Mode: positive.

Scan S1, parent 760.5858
{"peak_list": [[86.096,22,"C5H12N+"],[125.000,12,"C2H6O4P+"],[173.008,2],[184.074,100,"C5H15NO4P+"],[307.074,2]]}
-> phosphatidylcholine; PC 34:1; C42H82NO8P; [M+H]+. Elutes at 804 s.

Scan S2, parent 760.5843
{"peak_list": [[86.097,18,"C5H12N+"],[98.984,3],[125.000,12,"C2H6O4P+"],[144.911,3],[165.913,3],[184.073,100,"C5H15NO4P+"],[566.302,3],[661.755,3]]}
-> Level 3: PC 34:1 | C42H82NO8P | [M+H]+. Elutes at 807 s.

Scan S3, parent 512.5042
{"peak_list": [[70.065,8,"C4H8N+"],[71.086,5,"C5H11+"],[88.076,16,"C4H10NO+"],[102.091,20,"C5H12NO+"],[228.231,7,"C14H30NO+"],[235.850,4],[256.264,73,"C16H34NO+"],[283.263,71,"C18H35O2+"],[311.295,6,"C20H39O2+"],[512.503,100,"C32H66NO3+ (precursor)"]]}
-> Composition C32H66NO3+; not identified further. Elutes at 808 s.

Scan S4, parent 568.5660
{"peak_list": [[70.065,9],[88.076,16],[91.903,9],[102.091,15],[283.263,24,"C18H35O2+"],[284.294,40,"C18H38NO+"],[311.294,41,"C20H39O2+"],[312.327,27,"C20H42NO+"],[463.033,7],[568.567,100,"C36H74NO3+ (precursor)"]]}
-> Composition C36H74NO3+; not identified further. Elutes at 809 s.

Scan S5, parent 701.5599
{"peak_list": [[71.073,2],[86.097,19,"C5H12N+"],[91.904,1],[98.984,1],[104.107,2],[125.000,13,"C2H6O4P+"],[184.073,100,"C5H15NO4P+"]]}
-> sphingomyelin; SM 34:2;O2; C39H77N2O6P; [M+H]+. Sum composition; the individual chains are not resolved. Elutes at 810 s.

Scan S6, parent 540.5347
{"peak_list": [[70.065,8,"C4H8N+"],[71.086,4,"C5H11+"],[88.076,15,"C4H10NO+"],[102.092,14,"C5H12NO+"],[256.263,49,"C16H34NO+"],[283.263,18,"C18H35O2+"],[284.294,20],[311.294,46,"C20H39O2+"],[311.328,4],[540.534,100,"C34H70NO3+ (precursor)"]]}
-> Composition C34H70NO3+; not identified further. Elutes at 810 s.

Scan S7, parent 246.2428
{"peak_list": [[70.065,6],[71.086,3,"C5H11+"],[88.076,14],[102.091,5],[106.086,6],[125.926,2],[228.232,10,"C14H30NO+ (loss of H2O)"],[246.243,100,"C14H32NO2+ (precursor)"]]}
-> Composition C14H32NO2+; not identified further. Elutes at 811 s.

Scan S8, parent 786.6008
{"peak_list": [[86.096,22,"C5H12N+"],[98.984,1],[104.107,2],[125.000,13,"C2H6O4P+"],[167.050,1],[184.073,100,"C5H15NO4P+"],[281.057,1],[473.801,1],[494.823,1]]}
-> phosphatidylcholine; PC 36:2; C44H84NO8P; [M+H]+. Sum composition; the individual chains are not resolved. Elutes at 811 s.

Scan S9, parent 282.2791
{"peak_list": [[81.070,36,"C6H9+"],[83.086,68,"C6H11+"],[95.086,29,"C7H11+"],[97.101,52,"C7H13+"],[111.117,19,"C8H15+"],[121.101,24,"C9H13+"],[135.117,24,"C10H15+"],[247.242,31,"C18H31+ (loss of H2O + NH3)"],[265.253,35,"C18H33O+ (loss of NH3)"],[282.279,100,"C18H36NO+ (precursor)"]]}
-> Composition C18H36NO+; not identified further. Likely class: Fatty Acyls. Possibly formed in the source. Elutes at 812 s.

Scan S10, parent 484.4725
{"peak_list": [[88.076,15,"C4H10NO+"],[102.091,15,"C5H12NO+"],[195.202,6],[227.201,6,"C14H27O2+"],[228.233,23,"C14H30NO+"],[255.231,23,"C16H31O2+"],[256.263,35,"C16H34NO+"],[283.262,29,"C18H35O2+"],[284.294,7,"C18H38NO+"],[484.473,100,"C30H62NO3+ (precursor)"]]}
-> Tentative composition C30H62NO3+. Elutes at 815 s.

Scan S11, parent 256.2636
{"peak_list": [[71.086,5,"C5H11+"],[74.060,5,"C3H8NO+"],[88.076,15,"C4H10NO+"],[102.091,7,"C5H12NO+"],[208.197,5],[256.263,100,"C16H34NO+ (precursor)"]]}
-> C16H34NO+; most likely C16H33NO as [M+H]+. No structure assigned. Elutes at 821 s.
Ranked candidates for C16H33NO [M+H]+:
Palmitamide, CCCCCCCCCCCCCCCC(N)=O, p=0.38
4-Dodecylmorpholine, CCCCCCCCCCCCN1CCOCC1, p=0.04
other, p=0.58

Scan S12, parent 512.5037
{"peak_list": [[70.065,6,"C4H8N+"],[81.070,6,"C6H9+"],[88.076,20,"C4H10NO+"],[102.091,12,"C5H12NO+"],[191.200,4],[228.233,10,"C14H30NO+"],[256.264,67,"C16H34NO+"],[283.263,64,"C18H35O2+"],[311.294,5,"C20H39O2+"],[512.504,100,"C32H66NO3+ (precursor)"]]}
-> Composition C32H66NO3+; not identified further. Elutes at 823 s.

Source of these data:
The study covers: Homo sapiens, Solanum lycopersicum
MS platform: Q Exactive
This injection: method: C18 chromatography, positive mode, Q Exactive; group: mixture percent fecal 1_fecal 2_tomato_serum: 0_0_0_100; extract: 70/30 methanol/water, SPE; material: human serum (NIST SRM 1950)
Title: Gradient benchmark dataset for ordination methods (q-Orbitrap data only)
